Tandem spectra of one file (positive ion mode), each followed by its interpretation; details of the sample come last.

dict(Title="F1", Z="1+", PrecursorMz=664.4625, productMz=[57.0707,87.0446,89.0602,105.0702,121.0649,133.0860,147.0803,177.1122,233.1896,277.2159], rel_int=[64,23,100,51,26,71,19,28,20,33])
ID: Likely formula C34H62O11 ([M+NH4]+, ion C34H66NO11+). Energy setting: 27.5.
Candidates for C34H62O11 [M+NH4]+, with the chance of each: Oxtoxynol-10, CC(C)(C)CC(C)(C)c1ccc(OCCOCCOCCOCCOCCOCCOCCOCCOCCOCCO)cc1 (0.48) | CCCCCCCCc1ccc(OCCOCCOCCOCCOCCOCCOCCOCCOCCOCCO)cc1 (0.10) | something else (0.42)
Peak assignments: 57.0707 C4H9+ | 87.0446 C4H7O2+ | 89.0602 C4H9O2+ | 105.0702 C8H9+ | 121.0649 C8H9O+ | 133.0860 C6H13O3+ | 147.0803 C10H11O+ | 177.1122 C8H17O4+ | 233.1896 C16H25O+ | 277.2159 C18H29O2+

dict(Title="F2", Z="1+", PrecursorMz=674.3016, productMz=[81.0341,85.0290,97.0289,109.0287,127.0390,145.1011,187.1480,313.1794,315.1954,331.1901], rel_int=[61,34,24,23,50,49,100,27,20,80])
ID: Likely formula C31H44O15 ([M+NH4]+, ion C31H48NO15+). Energy setting: 27.5.
Peak assignments: 81.0341 C5H5O+ | 85.0290 C4H5O2+ | 97.0289 C5H5O2+ | 109.0287 C6H5O2+ | 127.0390 C6H7O3+ | 145.1011 C11H13+ | 187.1480 C14H19+ | 313.1794 C20H25O3+ | 315.1954 C20H27O3+ | 331.1901 C20H27O4+

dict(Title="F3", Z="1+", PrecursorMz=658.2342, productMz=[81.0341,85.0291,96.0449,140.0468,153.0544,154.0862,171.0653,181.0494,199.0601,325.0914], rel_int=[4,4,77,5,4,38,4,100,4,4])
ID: Composition C29H40NO16+; not identified further. Energy setting: 27.5.
Peak assignments: 81.0341 C5H5O+ | 85.0291 C4H5O2+ | 96.0449 C5H6NO+ | 154.0862 C8H12NO2+ | 171.0653 C8H11O4+ | 181.0494 C9H9O4+ | 199.0601 C9H11O5+ | 325.0914 C15H17O8+

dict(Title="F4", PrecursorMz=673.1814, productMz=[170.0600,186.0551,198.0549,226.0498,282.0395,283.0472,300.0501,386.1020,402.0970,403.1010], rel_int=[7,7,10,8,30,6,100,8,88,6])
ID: Unknown. Energy setting: 27.5.

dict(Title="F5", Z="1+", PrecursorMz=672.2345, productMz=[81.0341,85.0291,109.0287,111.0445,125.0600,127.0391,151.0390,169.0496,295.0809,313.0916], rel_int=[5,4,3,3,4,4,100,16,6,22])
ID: Composition C26H42NO19+; not identified further. Energy setting: 27.5.
Peak assignments: 81.0341 C5H5O+ | 151.0390 C8H7O3+ | 169.0496 C8H9O4+ | 295.0809 C14H15O7+ | 313.0916 C14H17O8+

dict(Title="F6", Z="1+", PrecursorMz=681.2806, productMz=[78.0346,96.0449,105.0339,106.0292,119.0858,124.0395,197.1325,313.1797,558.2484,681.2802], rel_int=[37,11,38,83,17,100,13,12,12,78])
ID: Likely formula C39H40N2O9 ([M+H]+, ion C39H41N2O9+). Energy setting: 27.5.
Candidates for C39H40N2O9 [M+H]+, with the chance of each: CC1=CCC(OC(=O)c2ccccc2)C2C1(C)C(OC(=O)c1cccnc1)C(OC(=O)c1cccnc1)C1(C)OC3(CCC21C)COC(=O)C3 (0.07) | CC1=CCC(OC(=O)c2cccnc2)C2C1(C)C(OC(=O)c1cccnc1)C(OC(=O)c1ccccc1)C1(C)OC3(CCC21C)COC(=O)C3 (0.05) | CC1=CCCC2C1(C)C(OC(=O)c1cccnc1)C(OC(=O)c1ccccc1)C1(C)OC3(COC(=O)C3)CC(OC(=O)c3cccnc3)C21C (0.04) | something else (0.84)
Peak assignments: 78.0346 C5H4N+ | 96.0449 C5H6NO+ | 105.0339 C7H5O+ | 106.0292 C6H4NO+ | 119.0858 C9H11+ | 124.0395 C6H6NO2+ | 197.1325 C15H17+ | 313.1797 C20H25O3+ | 558.2484 C33H36NO7+ loss of C6H5NO2 | 681.2802 C39H41N2O9+ precursor

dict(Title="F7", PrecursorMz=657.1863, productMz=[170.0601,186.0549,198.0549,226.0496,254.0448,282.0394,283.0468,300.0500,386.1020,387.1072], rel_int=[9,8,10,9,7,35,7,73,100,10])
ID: No annotation. Energy setting: 27.5.

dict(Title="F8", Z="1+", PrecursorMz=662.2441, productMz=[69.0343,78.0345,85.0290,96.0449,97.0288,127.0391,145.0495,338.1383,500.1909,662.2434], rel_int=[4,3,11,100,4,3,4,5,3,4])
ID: Composition C32H40NO14+; not identified further. Energy setting: 27.5.
Peak assignments: 69.0343 C4H5O+ | 85.0290 C4H5O2+ | 96.0449 C5H6NO+ | 97.0288 C5H5O2+ | 338.1383 C20H20NO4+ | 662.2434 C32H40NO14+ precursor

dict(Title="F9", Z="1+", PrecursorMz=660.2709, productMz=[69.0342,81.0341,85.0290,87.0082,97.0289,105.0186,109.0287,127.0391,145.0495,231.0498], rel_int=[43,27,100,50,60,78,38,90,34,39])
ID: Likely formula C26H42O18 ([M+NH4]+, ion C26H46NO18+). Energy setting: 27.5.
Peak assignments: 69.0342 C4H5O+ | 81.0341 C5H5O+ | 85.0290 C4H5O2+ | 87.0082 C3H3O3+ | 97.0289 C5H5O2+ | 105.0186 C3H5O4+ | 109.0287 C6H5O2+ | 127.0391 C6H7O3+ | 145.0495 C6H9O4+ | 231.0498 C9H11O7+

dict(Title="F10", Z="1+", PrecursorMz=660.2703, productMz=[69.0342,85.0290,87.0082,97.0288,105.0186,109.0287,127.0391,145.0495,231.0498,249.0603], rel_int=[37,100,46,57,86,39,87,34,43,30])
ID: Likely formula C26H42O18 ([M+NH4]+, ion C26H46NO18+). Energy setting: 27.5.
Peak assignments: 69.0342 C4H5O+ | 85.0290 C4H5O2+ | 87.0082 C3H3O3+ | 97.0288 C5H5O2+ | 105.0186 C3H5O4+ | 109.0287 C6H5O2+ | 127.0391 C6H7O3+ | 145.0495 C6H9O4+ | 231.0498 C9H11O7+ | 249.0603 C9H13O8+

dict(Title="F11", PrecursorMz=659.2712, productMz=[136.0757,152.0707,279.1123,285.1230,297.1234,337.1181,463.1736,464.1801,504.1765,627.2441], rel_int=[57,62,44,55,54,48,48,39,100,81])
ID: Not annotated. Energy setting: 27.5.

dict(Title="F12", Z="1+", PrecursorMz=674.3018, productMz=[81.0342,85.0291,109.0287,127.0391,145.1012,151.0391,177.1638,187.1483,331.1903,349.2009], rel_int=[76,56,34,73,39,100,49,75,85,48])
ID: Likely formula C31H44O15 ([M+NH4]+, ion C31H48NO15+). Energy setting: 27.5.
Peak assignments: 81.0342 C5H5O+ | 85.0291 C4H5O2+ | 109.0287 C6H5O2+ | 127.0391 C6H7O3+ | 145.1012 C11H13+ | 151.0391 C8H7O3+ | 177.1638 C13H21+ | 187.1483 C14H19+ | 331.1903 C20H27O4+ | 349.2009 C20H29O5+

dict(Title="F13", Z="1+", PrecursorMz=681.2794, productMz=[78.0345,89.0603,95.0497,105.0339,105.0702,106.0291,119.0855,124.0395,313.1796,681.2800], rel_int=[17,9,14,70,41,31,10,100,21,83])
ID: Likely formula C39H40N2O9 ([M+H]+, ion C39H41N2O9+). Likely class: Prenol lipids. Energy setting: 27.5.
Candidates for C39H40N2O9 [M+H]+, with the chance of each: CC1=CCC(OC(=O)c2ccccc2)C2C1(C)C(OC(=O)c1cccnc1)C(OC(=O)c1cccnc1)C1(C)OC3(CCC21C)COC(=O)C3 (0.07) | CC1=CCC(OC(=O)c2cccnc2)C2C1(C)C(OC(=O)c1cccnc1)C(OC(=O)c1ccccc1)C1(C)OC3(CCC21C)COC(=O)C3 (0.05) | CC1=CCCC2C1(C)C(OC(=O)c1cccnc1)C(OC(=O)c1ccccc1)C1(C)OC3(COC(=O)C3)CC(OC(=O)c3cccnc3)C21C (0.04) | something else (0.84)
Peak assignments: 78.0345 C5H4N+ | 95.0497 C6H7O+ | 105.0339 C7H5O+ | 105.0702 C8H9+ | 106.0291 C6H4NO+ | 119.0855 C9H11+ | 124.0395 C6H6NO2+ | 313.1796 C20H25O3+ | 681.2800 C39H41N2O9+ precursor

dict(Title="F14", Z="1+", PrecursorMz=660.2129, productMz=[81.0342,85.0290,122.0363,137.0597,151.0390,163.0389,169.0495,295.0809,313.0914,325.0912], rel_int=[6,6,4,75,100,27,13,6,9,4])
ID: Likely formula C28H34O17 ([M+NH4]+, ion C28H38NO17+). Energy setting: 27.5.
Candidates for C28H34O17 [M+NH4]+, with the chance of each: COc1cc(C(=O)OCC2OC(OC3OC(COC(=O)c4ccc(O)c(OC)c4)C(O)C(O)C3O)C(O)C(O)C2O)ccc1O (in silico) (0.07) | COc1cc(C(=O)OCC2OC(Oc3ccc(COC4OC(C(=O)O)C(O)C(O)C4O)cc3OC)C(O)C(O)C2O)ccc1O (in silico) (0.03) | something else (0.90)
Peak assignments: 81.0342 C5H5O+ | 85.0290 C4H5O2+ | 137.0597 C8H9O2+ | 151.0390 C8H7O3+ | 163.0389 C9H7O3+ | 169.0495 C8H9O4+ | 295.0809 C14H15O7+ | 313.0914 C14H17O8+ | 325.0912 C15H17O8+

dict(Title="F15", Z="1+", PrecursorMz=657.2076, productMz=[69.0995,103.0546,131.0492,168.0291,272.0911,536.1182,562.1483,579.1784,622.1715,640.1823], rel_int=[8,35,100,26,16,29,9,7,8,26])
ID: Best formula C28H29FN8O10 as [M+H]+; not identified further. Energy setting: 27.5.
Peak assignments: 131.0492 C9H7O+ | 168.0291 C7H6NO4+ | 562.1483 C26H21FN7O7+ loss of C2H9NO3 | 622.1715 C28H25FN7O9+ loss of H2O + NH3 | 640.1823 C28H27FN7O10+ loss of NH3

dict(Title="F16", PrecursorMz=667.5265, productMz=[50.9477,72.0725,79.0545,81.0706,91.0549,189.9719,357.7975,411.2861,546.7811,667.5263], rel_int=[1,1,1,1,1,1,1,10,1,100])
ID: Not annotated. Energy setting: 27.5.

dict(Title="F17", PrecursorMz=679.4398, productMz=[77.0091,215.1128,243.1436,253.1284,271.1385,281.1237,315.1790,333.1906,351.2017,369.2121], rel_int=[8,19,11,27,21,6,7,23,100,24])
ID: No annotation. Energy setting: 27.5.

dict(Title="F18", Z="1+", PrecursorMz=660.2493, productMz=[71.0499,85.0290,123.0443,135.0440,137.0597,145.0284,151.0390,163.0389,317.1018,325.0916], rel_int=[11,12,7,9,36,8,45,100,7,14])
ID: Likely formula C29H38O16 ([M+NH4]+, ion C29H42NO16+). Energy setting: 27.5.
Peak assignments: 71.0499 C4H7O+ | 85.0290 C4H5O2+ | 123.0443 C7H7O2+ | 135.0440 C8H7O2+ | 137.0597 C8H9O2+ | 145.0284 C9H5O2+ | 151.0390 C8H7O3+ | 163.0389 C9H7O3+ | 317.1018 C17H17O6+ | 325.0916 C15H17O8+

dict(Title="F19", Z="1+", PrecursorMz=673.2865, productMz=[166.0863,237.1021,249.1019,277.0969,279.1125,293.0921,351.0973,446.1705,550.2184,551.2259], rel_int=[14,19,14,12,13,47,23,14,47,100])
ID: Likely formula C36H40N4O9 ([M+H]+, ion C36H41N4O9+). Energy setting: 27.5.
Peak assignments: 166.0863 C9H12NO2+ | 237.1021 C15H13N2O+ | 249.1019 C16H13N2O+ | 277.0969 C17H13N2O2+ | 279.1125 C17H15N2O2+ | 293.0921 C17H13N2O3+ | 351.0973 C19H15N2O5+ | 446.1705 C25H24N3O5+ | 550.2184 C29H32N3O8+ loss of C7H9NO | 551.2259 C29H33N3O8+•

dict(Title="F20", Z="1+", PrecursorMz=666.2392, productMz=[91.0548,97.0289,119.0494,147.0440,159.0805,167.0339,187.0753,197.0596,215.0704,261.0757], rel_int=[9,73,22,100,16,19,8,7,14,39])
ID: Likely formula C31H36O15 ([M+NH4]+, ion C31H40NO15+). Energy setting: 27.5.
Peak assignments: 91.0548 C7H7+ | 97.0289 C5H5O2+ | 119.0494 C8H7O+ | 147.0440 C9H7O2+ | 159.0805 C11H11O+ | 167.0339 C8H7O4+ | 187.0753 C12H11O2+ | 197.0596 C13H9O2+ | 215.0704 C13H11O3+ | 261.0757 C14H13O5+

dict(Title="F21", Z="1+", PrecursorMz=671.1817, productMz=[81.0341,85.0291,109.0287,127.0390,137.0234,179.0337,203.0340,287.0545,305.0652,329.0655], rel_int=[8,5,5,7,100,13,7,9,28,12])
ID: Likely formula C29H34O18 ([M+H]+, ion C29H35O18+). Energy setting: 27.5.
Peak assignments: 81.0341 C5H5O+ | 85.0291 C4H5O2+ | 109.0287 C6H5O2+ | 127.0390 C6H7O3+ | 137.0234 C7H5O3+ | 179.0337 C9H7O4+ | 203.0340 C11H7O4+ | 287.0545 C15H11O6+ | 305.0652 C15H13O7+ | 329.0655 C17H13O7+

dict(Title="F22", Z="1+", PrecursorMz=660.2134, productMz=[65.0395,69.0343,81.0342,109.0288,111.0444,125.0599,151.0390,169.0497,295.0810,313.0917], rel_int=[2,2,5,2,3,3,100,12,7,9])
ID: Likely formula C28H34O17 ([M+NH4]+, ion C28H38NO17+). Energy setting: 27.5.
Candidates for C28H34O17 [M+NH4]+, with the chance of each: Brartemicin, Cc1cc(O)cc(O)c1C(=O)OCC1OC(OC2OC(COC(=O)c3c(C)cc(O)cc3O)C(O)C(O)C2O)C(O)C(O)C1O (0.24) | COc1cc(C(=O)OCC2OC(OC3OC(COC(=O)c4ccc(O)c(OC)c4)C(O)C(O)C3O)C(O)C(O)C2O)ccc1O (in silico) (0.09) | COc1ccc(C(=O)OCC2OC(OC3OC(COC(=O)c4ccc(OC)cc4O)C(O)C(O)C3O)C(O)C(O)C2O)c(O)c1 (0.05) | something else (0.62)
Peak assignments: 81.0342 C5H5O+ | 151.0390 C8H7O3+ | 169.0497 C8H9O4+ | 295.0810 C14H15O7+ | 313.0917 C14H17O8+

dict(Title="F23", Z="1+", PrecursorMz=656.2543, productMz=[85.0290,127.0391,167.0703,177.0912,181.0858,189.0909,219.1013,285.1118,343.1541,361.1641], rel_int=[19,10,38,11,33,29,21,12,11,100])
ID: Likely formula C30H38O15 ([M+NH4]+, ion C30H42NO15+). Energy setting: 27.5.
Candidates for C30H38O15 [M+NH4]+, with the chance of each: COc1cc(C2Oc3c(OC)cc(CCCO)cc3C2COC2OC(COC(=O)CC(=O)O)C(O)C(O)C2O)cc(OC)c1O (in silico) (0.12) | something else (0.88)
Peak assignments: 85.0290 C4H5O2+ | 127.0391 C6H7O3+ | 167.0703 C9H11O3+ | 177.0912 C11H13O2+ | 181.0858 C10H13O3+ | 189.0909 C12H13O2+ | 219.1013 C13H15O3+ | 285.1118 C17H17O4+ | 343.1541 C20H23O5+ | 361.1641 C20H25O6+

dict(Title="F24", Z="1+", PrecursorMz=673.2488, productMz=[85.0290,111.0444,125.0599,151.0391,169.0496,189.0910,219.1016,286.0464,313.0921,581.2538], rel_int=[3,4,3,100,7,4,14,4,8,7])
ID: Likely formula C34H40O14 ([M+H]+, ion C34H41O14+). Likely class: Lignan glycosides. Energy setting: 27.5.
Candidates for C34H40O14 [M+H]+, with the chance of each: COc1cc(C(=O)OCC2OC(OCC3C(CO)Cc4cc(OC)c(O)cc4C3c3ccc(O)c(OC)c3)C(O)C(O)C2O)ccc1O (0.31) | Saccharumoside A, COc1cc(C(=O)OCC2OC(Oc3ccc(C4Oc5c(OC)cc(CCCO)cc5C4CO)cc3OC)C(O)C(O)C2O)ccc1O (0.10) | COc1cc(OC2OC(COC(=O)c3ccc(O)c(OC)c3)C(O)C(O)C2O)cc(C2Oc3c(OC)cc(CCCO)cc3C2CO)c1 (0.09) | something else (0.50)
Peak assignments: 151.0391 C8H7O3+ | 169.0496 C8H9O4+ | 219.1016 C13H15O3+ | 313.0921 C14H17O8+

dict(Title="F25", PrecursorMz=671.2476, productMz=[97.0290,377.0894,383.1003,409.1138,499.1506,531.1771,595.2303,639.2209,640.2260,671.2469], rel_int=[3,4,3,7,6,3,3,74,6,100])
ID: No confident match or formula. Energy setting: 27.5.

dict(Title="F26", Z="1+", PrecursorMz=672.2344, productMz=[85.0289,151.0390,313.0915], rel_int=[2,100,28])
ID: Composition C26H42NO19+; not identified further. Energy setting: 27.5.
Peak assignments: 151.0390 C8H7O3+ | 313.0915 C14H17O8+

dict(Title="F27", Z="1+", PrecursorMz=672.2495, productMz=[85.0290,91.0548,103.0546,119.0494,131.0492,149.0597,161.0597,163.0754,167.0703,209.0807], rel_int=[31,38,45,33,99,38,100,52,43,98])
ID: Likely formula C30H38O16 ([M+NH4]+, ion C30H42NO16+). Energy setting: 27.5.
Peak assignments: 85.0290 C4H5O2+ | 91.0548 C7H7+ | 103.0546 C8H7+ | 119.0494 C8H7O+ | 131.0492 C9H7O+ | 149.0597 C9H9O2+ | 161.0597 C10H9O2+ | 163.0754 C10H11O2+ | 167.0703 C9H11O3+ | 209.0807 C11H13O4+

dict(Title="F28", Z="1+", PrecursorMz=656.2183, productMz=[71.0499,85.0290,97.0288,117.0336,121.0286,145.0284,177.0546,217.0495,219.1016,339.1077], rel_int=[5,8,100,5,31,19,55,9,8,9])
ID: Likely formula C29H34O16 ([M+NH4]+, ion C29H38NO16+). Energy setting: 27.5.
Peak assignments: 71.0499 C4H7O+ | 85.0290 C4H5O2+ | 97.0288 C5H5O2+ | 117.0336 C8H5O+ | 121.0286 C7H5O2+ | 145.0284 C9H5O2+ | 177.0546 C10H9O3+ | 217.0495 C12H9O4+ | 219.1016 C13H15O3+ | 339.1077 C16H19O8+

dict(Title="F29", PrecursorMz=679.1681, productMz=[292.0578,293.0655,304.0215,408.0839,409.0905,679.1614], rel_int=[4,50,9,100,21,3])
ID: No annotation. Energy setting: 27.5.

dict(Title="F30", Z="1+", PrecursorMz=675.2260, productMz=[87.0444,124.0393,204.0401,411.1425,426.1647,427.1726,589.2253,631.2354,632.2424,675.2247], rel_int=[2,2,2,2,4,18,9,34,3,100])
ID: Likely formula C31H40O15 ([M+Na]+, ion C31H40NaO15+). Energy setting: 27.5.
Peak assignments: 87.0444 C4H7O2+ | 411.1425 C21H24NaO7+ | 426.1647 C22H27NaO7+• | 427.1726 C22H28NaO7+ | 589.2253 C28H38NaO12+ loss of C3H2O3 | 631.2354 C30H40NaO13+ loss of CO2 | 675.2247 C31H40NaO15+ precursor

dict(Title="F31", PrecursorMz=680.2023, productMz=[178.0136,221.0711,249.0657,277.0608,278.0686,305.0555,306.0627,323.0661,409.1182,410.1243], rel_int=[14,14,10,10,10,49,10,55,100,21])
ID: Unknown. Energy setting: 27.5.

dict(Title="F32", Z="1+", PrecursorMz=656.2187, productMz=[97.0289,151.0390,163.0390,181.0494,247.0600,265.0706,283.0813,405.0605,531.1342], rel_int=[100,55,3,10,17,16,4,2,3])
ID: Likely formula C29H34O16 ([M+NH4]+, ion C29H38NO16+). Likely class: Tannins. Energy setting: 27.5.
Peak assignments: 97.0289 C5H5O2+ | 151.0390 C8H7O3+ | 181.0494 C9H9O4+ | 247.0600 C13H11O5+ | 265.0706 C13H13O6+ | 283.0813 C13H15O7+

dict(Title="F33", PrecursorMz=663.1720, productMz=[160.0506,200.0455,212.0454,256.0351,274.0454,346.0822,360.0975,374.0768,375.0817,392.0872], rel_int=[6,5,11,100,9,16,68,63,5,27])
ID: No confident match or formula. Energy setting: 27.5.

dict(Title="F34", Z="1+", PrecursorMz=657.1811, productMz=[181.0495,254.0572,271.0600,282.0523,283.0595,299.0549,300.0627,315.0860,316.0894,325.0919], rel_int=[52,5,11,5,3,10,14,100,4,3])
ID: Level 4: C32H32O15 | [M+H]+. Energy setting: 27.5.
Peak assignments: 181.0495 C9H9O4+ | 271.0600 C15H11O5+ | 299.0549 C16H11O6+ | 300.0627 C16H12O6+• | 315.0860 C17H15O6+

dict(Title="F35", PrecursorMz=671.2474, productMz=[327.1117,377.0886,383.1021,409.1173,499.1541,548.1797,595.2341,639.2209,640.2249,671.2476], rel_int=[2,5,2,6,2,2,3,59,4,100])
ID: Not annotated. Energy setting: 27.5.

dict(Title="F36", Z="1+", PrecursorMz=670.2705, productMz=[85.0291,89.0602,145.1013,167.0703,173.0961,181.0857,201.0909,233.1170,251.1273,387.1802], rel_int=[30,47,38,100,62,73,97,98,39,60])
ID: Likely formula C31H40O15 ([M+NH4]+, ion C31H44NO15+). Energy setting: 27.5.
Candidates for C31H40O15 [M+NH4]+, with the chance of each: COc1cc(C2OC(c3cc(OC)c(OC4OC(COC(=O)CC(=O)O)C(O)C(O)C4O)c(OC)c3)C(C)C2C)cc(OC)c1O (in silico) (0.11) | something else (0.89)
Peak assignments: 85.0291 C4H5O2+ | 89.0602 C4H9O2+ | 145.1013 C11H13+ | 167.0703 C9H11O3+ | 173.0961 C12H13O+ | 181.0857 C10H13O3+ | 201.0909 C13H13O2+ | 233.1170 C14H17O3+ | 251.1273 C14H19O4+ | 387.1802 C22H27O6+

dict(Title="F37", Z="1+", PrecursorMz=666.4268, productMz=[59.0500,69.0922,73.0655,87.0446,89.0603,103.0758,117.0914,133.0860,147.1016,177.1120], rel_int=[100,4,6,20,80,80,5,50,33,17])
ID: Likely formula C29H60O15 ([M+NH4]+, ion C29H64NO15+). Energy setting: 27.5.
Candidates for C29H60O15 [M+NH4]+, with the chance of each: COCCOCCOCCOCCOCCOCCOCCOCCOCCOCCOCCOCCOCCOCCO (0.49) | something else (0.51)
Peak assignments: 59.0500 C3H7O+ | 73.0655 C4H9O+ | 87.0446 C4H7O2+ | 89.0603 C4H9O2+ | 103.0758 C5H11O2+ | 117.0914 C6H13O2+ | 133.0860 C6H13O3+ | 147.1016 C7H15O3+ | 177.1120 C8H17O4+

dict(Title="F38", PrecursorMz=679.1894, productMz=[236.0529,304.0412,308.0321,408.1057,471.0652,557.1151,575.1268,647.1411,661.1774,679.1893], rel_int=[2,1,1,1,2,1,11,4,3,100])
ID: Not annotated. Energy setting: 27.5.

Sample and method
Source given for the study: Scutellaria barbata
MS platform: Q Exactive
Dataset: Reference metabolome of Scutellaria barbata, several tissues, redundant spectra removed
